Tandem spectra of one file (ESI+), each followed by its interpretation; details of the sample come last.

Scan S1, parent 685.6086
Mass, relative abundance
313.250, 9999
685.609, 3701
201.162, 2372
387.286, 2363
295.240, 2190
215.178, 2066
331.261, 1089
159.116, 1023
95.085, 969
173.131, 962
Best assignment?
The ion is C45H81O4+. Likely class: Glycerolipids. (p = 0.96). Retention time: 60.3 min.
Peak assignments: 685.609 = C45H81O4+ precursor; 387.286 = C25H39O3+; 331.261 = C22H35O2+; 313.250 = C22H33O+; 295.240 = C22H31+; 215.178 = C16H23+; 201.162 = C15H21+; 173.131 = C13H17+; 159.116 = C12H15+; 95.085 = C7H11+

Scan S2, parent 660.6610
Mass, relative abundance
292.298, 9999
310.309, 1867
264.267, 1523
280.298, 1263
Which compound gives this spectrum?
The ion is C44H86NO2+. Likely class: Sphingolipids. (p = 1.00). Retention time: 63.1 min.
Peak assignments: 310.309 = C20H40NO+; 292.298 = C20H38N+; 280.298 = C19H38N+; 264.267 = C18H34N+

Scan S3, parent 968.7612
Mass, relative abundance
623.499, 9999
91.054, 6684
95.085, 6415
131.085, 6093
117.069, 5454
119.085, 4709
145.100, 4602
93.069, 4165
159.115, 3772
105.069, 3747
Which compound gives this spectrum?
Lipid: TG 60:12 (C63H98O6, [M+NH4]+). Retention time: 64.5 min.
Peak assignments: 623.499 = C41H67O4+; 159.115 = C12H15+; 145.100 = C11H13+; 131.085 = C10H11+; 119.085 = C9H11+; 117.069 = C9H9+; 105.069 = C8H9+; 95.085 = C7H11+; 93.069 = C7H9+; 91.054 = C7H7+

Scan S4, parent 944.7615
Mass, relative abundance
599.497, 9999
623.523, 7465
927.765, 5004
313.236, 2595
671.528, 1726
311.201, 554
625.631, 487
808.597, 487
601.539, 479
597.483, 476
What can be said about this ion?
The ion is C61H102NO6+. Likely class: Glycerolipids. (p = 0.98). Retention time: 65.2 min.
Peak assignments: 927.765 = C61H101NO5+•; 623.523 = C41H69NO3+•; 599.497 = C39H67O4+; 597.483 = C39H65O4+; 313.236 = C18H33O4+

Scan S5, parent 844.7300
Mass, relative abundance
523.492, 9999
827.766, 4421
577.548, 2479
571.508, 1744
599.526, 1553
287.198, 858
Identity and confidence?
The ion is C51H99NNaO6+. This ion alone may not settle the call. (p = 0.95). Retention time: 66.0 min.
Peak assignments: 577.548 = C36H74NaO3+; 287.198 = C19H27O2+

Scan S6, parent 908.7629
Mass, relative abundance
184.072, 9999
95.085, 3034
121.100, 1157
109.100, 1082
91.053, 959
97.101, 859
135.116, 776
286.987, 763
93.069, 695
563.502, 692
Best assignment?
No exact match. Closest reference: TG 60:8 ([M+NH4]+ 976.8328), shifted by -68.0626 (-C5H8). Likely C58H98O6, observed as [M+NH4]+. Treat the relationship as a lead only. Retention time: 66.1 min.
Peak assignments: 184.072 = C9H12O4+•; 135.116 = C10H15+; 121.100 = C9H13+; 109.100 = C8H13+; 97.101 = C7H13+; 95.085 = C7H11+; 93.069 = C7H9+; 91.053 = C7H7+

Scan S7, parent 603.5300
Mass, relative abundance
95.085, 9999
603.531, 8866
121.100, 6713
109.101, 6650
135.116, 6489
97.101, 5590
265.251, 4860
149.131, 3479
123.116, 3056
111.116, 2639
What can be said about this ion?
The ion is C39H71O4+. Likely class: Glycerolipids. (p = 1.00). Retention time: 67.3 min.
Peak assignments: 603.531 = C39H71O4+ precursor; 265.251 = C18H33O+; 149.131 = C11H17+; 135.116 = C10H15+; 123.116 = C9H15+; 121.100 = C9H13+; 111.116 = C8H15+; 109.101 = C8H13+; 97.101 = C7H13+; 95.085 = C7H11+

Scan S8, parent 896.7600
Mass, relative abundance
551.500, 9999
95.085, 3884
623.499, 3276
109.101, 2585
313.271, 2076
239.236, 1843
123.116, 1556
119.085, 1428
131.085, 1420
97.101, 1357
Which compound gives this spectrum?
triacylglycerol; TG 54:6; C57H98O6; [M+NH4]+. Only the total of carbons and double bonds is known. Retention time: 67.3 min.
Peak assignments: 623.499 = C41H67O4+; 551.500 = C35H67O4+; 313.271 = C19H37O3+; 239.236 = C16H31O+; 131.085 = C10H11+; 123.116 = C9H15+; 119.085 = C9H11+; 109.101 = C8H13+; 97.101 = C7H13+; 95.085 = C7H11+

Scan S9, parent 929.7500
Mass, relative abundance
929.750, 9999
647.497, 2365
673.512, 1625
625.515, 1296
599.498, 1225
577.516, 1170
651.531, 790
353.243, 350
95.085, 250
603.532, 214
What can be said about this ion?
Best ion formula, uncertain: C59H102NaO6+. Retention time: 67.4 min.
Peak assignments: 929.750 = C59H102NaO6+ precursor; 673.512 = C43H70NaO4+; 625.515 = C41H69O4+; 603.532 = C39H71O4+; 577.516 = C37H69O4+; 353.243 = C22H34NaO2+; 95.085 = C7H11+

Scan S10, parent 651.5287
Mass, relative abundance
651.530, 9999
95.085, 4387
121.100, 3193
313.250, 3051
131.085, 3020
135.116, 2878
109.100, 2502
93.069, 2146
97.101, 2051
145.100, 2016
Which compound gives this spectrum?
The ion is C43H71O4+. Likely class: Glycerolipids. (p = 0.90). Retention time: 67.4 min.
Peak assignments: 651.530 = C43H71O4+ precursor; 313.250 = C22H33O+; 145.100 = C11H13+; 135.116 = C10H15+; 131.085 = C10H11+; 121.100 = C9H13+; 109.100 = C8H13+; 97.101 = C7H13+; 95.085 = C7H11+; 93.069 = C7H9+

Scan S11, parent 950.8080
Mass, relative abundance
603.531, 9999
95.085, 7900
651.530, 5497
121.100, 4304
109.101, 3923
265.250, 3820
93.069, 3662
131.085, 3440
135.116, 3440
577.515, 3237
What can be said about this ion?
Lipid: TG 58:7 (C61H104O6, [M+NH4]+). Retention time: 67.7 min.
Peak assignments: 651.530 = C43H71O4+; 603.531 = C39H71O4+; 577.515 = C37H69O4+; 265.250 = C18H33O+; 135.116 = C10H15+; 131.085 = C10H11+; 121.100 = C9H13+; 109.101 = C8H13+; 95.085 = C7H11+; 93.069 = C7H9+

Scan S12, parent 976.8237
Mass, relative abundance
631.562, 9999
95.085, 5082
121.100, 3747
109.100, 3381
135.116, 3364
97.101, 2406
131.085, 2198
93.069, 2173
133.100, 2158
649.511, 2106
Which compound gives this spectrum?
[M+NH4]+ of TG 60:8, C63H106O6 (rule-based lipid annotation). Retention time: 68.0 min.
Peak assignments: 631.562 = C41H75O4+; 135.116 = C10H15+; 133.100 = C10H13+; 131.085 = C10H11+; 121.100 = C9H13+; 109.100 = C8H13+; 97.101 = C7H13+; 95.085 = C7H11+; 93.069 = C7H9+

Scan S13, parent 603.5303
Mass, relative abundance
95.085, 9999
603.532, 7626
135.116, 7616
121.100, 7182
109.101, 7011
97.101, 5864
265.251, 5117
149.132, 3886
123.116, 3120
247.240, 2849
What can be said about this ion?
The ion is C39H71O4+. Likely class: Glycerolipids. (p = 1.00). Retention time: 68.7 min.
Peak assignments: 603.532 = C39H71O4+ precursor; 265.251 = C18H33O+; 247.240 = C18H31+; 149.132 = C11H17+; 135.116 = C10H15+; 123.116 = C9H15+; 121.100 = C9H13+; 109.101 = C8H13+; 97.101 = C7H13+; 95.085 = C7H11+

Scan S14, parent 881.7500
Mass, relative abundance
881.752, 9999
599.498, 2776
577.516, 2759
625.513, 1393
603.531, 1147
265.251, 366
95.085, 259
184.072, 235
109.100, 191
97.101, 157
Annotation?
Ion C55H102NaO6+, likely [M+Na]+ of C55H102O6; structure open. Likely class: Glycerolipids. (p = 0.97). Retention time: 68.9 min.
Peak assignments: 881.752 = C55H102NaO6+ precursor; 625.513 = C39H70NaO4+; 577.516 = C37H69O4+; 265.251 = C18H33O+; 109.100 = C8H13+; 97.101 = C7H13+; 95.085 = C7H11+

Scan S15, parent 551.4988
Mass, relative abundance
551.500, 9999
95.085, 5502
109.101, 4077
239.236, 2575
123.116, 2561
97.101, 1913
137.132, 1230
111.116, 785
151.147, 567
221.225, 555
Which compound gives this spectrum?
The ion is C35H67O4+. Likely class: Glycerolipids. (p = 1.00). Retention time: 69.1 min.
Peak assignments: 551.500 = C35H67O4+ precursor; 239.236 = C16H31O+; 221.225 = C16H29+; 151.147 = C11H19+; 137.132 = C10H17+; 123.116 = C9H15+; 111.116 = C8H15+; 109.101 = C8H13+; 97.101 = C7H13+; 95.085 = C7H11+

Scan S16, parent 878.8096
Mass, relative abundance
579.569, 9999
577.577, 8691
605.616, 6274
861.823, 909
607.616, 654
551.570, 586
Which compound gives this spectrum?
The ion is C55H108NO6+. Likely class: Glycerolipids. (p = 0.98). Retention time: 71.2 min.
Peak assignments: 579.569 = C38H75O3+; 551.570 = C37H75O2+

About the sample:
Organism or sample type: Homo sapiens
Instrument: LTQ Orbitrap Velos
Preparation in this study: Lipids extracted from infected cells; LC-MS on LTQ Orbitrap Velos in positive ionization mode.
Strain: 2B4
Material: cells
Dose: MOI 5
Method: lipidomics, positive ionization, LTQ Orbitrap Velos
Treatment: icSARS-CoV delta ORF6 mutant infection
Time: 0 h post-infection
Project: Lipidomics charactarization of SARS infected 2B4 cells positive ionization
Keywords: proteomics
